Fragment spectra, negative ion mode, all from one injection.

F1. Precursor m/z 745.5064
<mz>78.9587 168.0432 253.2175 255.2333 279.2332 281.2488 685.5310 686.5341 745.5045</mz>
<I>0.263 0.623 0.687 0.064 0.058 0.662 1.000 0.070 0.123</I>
<annotation>"O3P-" "C8H8O4-•" "C16H29O2-" "C16H31O2-" "C18H31O2-" "C18H33O2-" "" "" "C40H74O10P- precursor"</annotation>
Identity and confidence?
[M-H]- of PG 16:1_18:1, C40H75O10P (rule-based lipid annotation). Chain lengths come from the fragments; sn-positions and double-bond positions are open.

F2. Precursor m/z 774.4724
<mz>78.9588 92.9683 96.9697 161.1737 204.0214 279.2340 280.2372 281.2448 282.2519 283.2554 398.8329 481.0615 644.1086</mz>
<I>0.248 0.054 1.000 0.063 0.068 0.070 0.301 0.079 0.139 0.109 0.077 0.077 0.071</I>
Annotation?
Not annotated.

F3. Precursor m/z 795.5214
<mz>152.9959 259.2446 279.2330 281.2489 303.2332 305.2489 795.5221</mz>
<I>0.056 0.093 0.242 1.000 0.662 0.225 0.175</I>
<annotation>"C3H6O5P-" "" "C18H31O2-" "C18H33O2-" "C20H31O2-" "C20H33O2-" "C44H76O10P- precursor"</annotation>
Identity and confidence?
PG 38:5, C44H77O10P, [M-H]-; phosphatidylglycerol (or its isomer BMP) by its class-specific fragments.

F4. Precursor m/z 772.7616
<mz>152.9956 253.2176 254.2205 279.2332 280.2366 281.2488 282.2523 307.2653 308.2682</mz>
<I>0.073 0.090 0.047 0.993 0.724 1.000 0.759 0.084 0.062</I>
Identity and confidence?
No confident match or formula.

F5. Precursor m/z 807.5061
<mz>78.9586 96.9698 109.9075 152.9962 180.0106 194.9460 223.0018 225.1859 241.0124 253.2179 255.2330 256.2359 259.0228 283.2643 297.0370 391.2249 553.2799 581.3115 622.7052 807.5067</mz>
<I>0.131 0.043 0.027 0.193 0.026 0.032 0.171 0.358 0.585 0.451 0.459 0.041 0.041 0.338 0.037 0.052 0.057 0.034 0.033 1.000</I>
<annotation>"O3P-" "H2O4P-" "" "C3H6O5P-" "" "" "C6H8O7P-" "C14H25O2-" "C6H10O8P-" "C16H29O2-" "C16H31O2-" "" "C6H12O9P-" "C18H35O2-" "" "C19H36O6P-" "C25H46O11P-" "C27H50O11P-" "" "C41H76O13P- precursor"</annotation>
What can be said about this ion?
Level 3: PI 32:1 | C41H77O13P | [M-H]-.

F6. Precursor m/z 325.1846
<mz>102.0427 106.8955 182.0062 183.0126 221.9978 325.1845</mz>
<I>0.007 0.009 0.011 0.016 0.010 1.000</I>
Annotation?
Not annotated.

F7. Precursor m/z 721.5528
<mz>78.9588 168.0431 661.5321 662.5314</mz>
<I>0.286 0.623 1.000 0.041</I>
<annotation>"O3P-" "C4H11NO4P-" "" ""</annotation>
Annotation?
SM 32:0;O2, C37H77N2O6P, [M+HCOO]-; sphingomyelin by its class-specific fragments.

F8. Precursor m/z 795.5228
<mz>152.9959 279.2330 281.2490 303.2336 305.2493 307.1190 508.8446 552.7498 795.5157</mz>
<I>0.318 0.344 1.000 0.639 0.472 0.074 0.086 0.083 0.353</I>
<annotation>"C3H6O5P-" "C18H31O2-" "C18H33O2-" "C20H31O2-" "C20H33O2-" "C16H19O6-" "" "" "C44H76O10P- precursor"</annotation>
Annotation?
Lipid: PG 38:5 (C44H77O10P, [M-H]-). Only the total of carbons and double bonds is known.

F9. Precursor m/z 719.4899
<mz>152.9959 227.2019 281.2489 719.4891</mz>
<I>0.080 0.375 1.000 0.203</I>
<annotation>"C3H6O5P-" "C14H27O2-" "C18H33O2-" "C38H72O10P- precursor"</annotation>
Which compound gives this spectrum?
Level 3: PG 14:0_18:1 | C38H73O10P | [M-H]-.

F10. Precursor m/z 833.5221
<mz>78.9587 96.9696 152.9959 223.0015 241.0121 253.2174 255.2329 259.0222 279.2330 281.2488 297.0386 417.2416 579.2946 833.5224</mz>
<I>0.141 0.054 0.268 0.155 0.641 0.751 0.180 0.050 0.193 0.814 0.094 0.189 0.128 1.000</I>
<annotation>"O3P-" "H2O4P-" "C3H6O5P-" "C6H8O7P-" "C6H10O8P-" "C16H29O2-" "C16H31O2-" "C6H12O9P-" "C18H31O2-" "C18H33O2-" "C9H14O9P-" "C21H38O6P-" "C27H48O11P-" "C43H78O13P- precursor"</annotation>
What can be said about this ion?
phosphatidylinositol; PI 16:1_18:1; C43H79O13P; [M-H]-.

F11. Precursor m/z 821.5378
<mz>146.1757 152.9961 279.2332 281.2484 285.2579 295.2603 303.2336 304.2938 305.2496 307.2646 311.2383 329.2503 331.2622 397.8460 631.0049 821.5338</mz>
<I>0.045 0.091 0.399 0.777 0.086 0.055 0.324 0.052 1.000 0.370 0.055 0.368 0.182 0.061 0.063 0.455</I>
<annotation>"" "C3H6O5P-" "C18H31O2-" "C18H33O2-" "" "" "C20H31O2-" "" "C20H33O2-" "C20H35O2-" "C22H31O-" "" "" "" "" "C46H78O10P- precursor"</annotation>
Which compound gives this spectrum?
Level 3: PG 40:6 | C46H79O10P | [M-H]-.

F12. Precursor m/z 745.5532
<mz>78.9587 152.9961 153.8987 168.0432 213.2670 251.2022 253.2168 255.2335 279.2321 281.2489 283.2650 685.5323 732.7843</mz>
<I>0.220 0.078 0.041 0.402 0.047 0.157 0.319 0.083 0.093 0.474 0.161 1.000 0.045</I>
<annotation>"O3P-" "C3H6O5P-" "" "C4H11NO4P-" "" "C16H27O2-" "C16H29O2-" "C16H31O2-" "" "C18H33O2-" "C18H35O2-" "" ""</annotation>
Annotation?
Lipid: SM 34:2;O2 (C39H77N2O6P, [M+HCOO]-). Sum composition; the individual chains are not resolved.

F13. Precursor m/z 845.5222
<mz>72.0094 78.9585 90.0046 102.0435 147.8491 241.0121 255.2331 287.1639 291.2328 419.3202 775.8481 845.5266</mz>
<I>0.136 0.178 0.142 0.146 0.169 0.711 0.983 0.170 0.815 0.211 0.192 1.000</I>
<annotation>"" "O3P-" "" "" "" "C6H10O8P-" "C16H31O2-" "C11H28O6P-" "C19H31O2-" "" "" "C44H78O13P- precursor"</annotation>
Best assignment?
Level 3: PI 16:0_19:3 | C44H79O13P | [M-H]-.

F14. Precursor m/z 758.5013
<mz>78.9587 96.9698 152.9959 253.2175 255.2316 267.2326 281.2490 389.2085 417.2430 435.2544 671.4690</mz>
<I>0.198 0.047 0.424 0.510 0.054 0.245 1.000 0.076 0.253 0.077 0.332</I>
<annotation>"O3P-" "H2O4P-" "C3H6O5P-" "C16H29O2-" "" "C17H31O2-" "C18H33O2-" "" "C21H38O6P-" "" ""</annotation>
Which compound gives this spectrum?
Lipid: PS 34:2 (C40H74NO10P, [M-H]-).

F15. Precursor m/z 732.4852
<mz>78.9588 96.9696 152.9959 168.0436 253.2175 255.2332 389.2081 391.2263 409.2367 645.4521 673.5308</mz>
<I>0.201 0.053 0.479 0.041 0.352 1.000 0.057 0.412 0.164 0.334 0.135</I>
<annotation>"O3P-" "H2O4P-" "C3H6O5P-" "C4H11NO4P-" "C16H29O2-" "C16H31O2-" "" "C19H36O6P-" "C19H38O7P-" "C35H66O8P- loss of C3H5NO2" ""</annotation>
What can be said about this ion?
Fragments are those of a phosphatidylserine. Mass fits PS 16:0_16:1, C38H72NO10P, as [M-H]-.

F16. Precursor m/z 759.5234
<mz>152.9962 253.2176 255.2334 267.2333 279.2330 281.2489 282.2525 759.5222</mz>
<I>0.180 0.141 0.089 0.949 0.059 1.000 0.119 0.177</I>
<annotation>"C3H6O5P-" "C16H29O2-" "C16H31O2-" "C17H31O2-" "C18H31O2-" "C18H33O2-" "" "C41H76O10P- precursor"</annotation>
What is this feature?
PG 17:1_18:1, C41H77O10P, [M-H]-; phosphatidylglycerol (or its isomer BMP) by its class-specific fragments.

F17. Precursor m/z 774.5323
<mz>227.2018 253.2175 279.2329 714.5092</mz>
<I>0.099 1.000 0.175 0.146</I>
<annotation>"C14H27O2-" "C16H29O2-" "C18H31O2-" "C39H73NO8P- loss of C2H4O2"</annotation>
Identity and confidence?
phosphatidylcholine; PC 16:1_16:1; C40H76NO8P; [M+HCOO]-.

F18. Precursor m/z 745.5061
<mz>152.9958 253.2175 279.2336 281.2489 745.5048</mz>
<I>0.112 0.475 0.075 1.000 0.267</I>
<annotation>"C3H6O5P-" "C16H29O2-" "C18H31O2-" "C18H33O2-" "C40H74O10P- precursor"</annotation>
Identity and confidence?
phosphatidylglycerol (or its isomer BMP); PG 16:1_18:1; C40H75O10P; [M-H]-.

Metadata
Organism: Homo sapiens
Acquired on: Thermo Q Exactive Orbitrap
Preparation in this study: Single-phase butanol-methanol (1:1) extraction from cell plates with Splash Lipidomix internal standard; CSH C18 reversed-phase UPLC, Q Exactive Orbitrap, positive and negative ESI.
This injection: material: LNCaP AI cells; method: negative polarity, reversed-phase C18; strain: LNCaP AI; extract: butanol-methanol (1:1); chromatography: Reversed phase; Acquity CSH C18 (100 x 2.1mm, 1.7um)
Title: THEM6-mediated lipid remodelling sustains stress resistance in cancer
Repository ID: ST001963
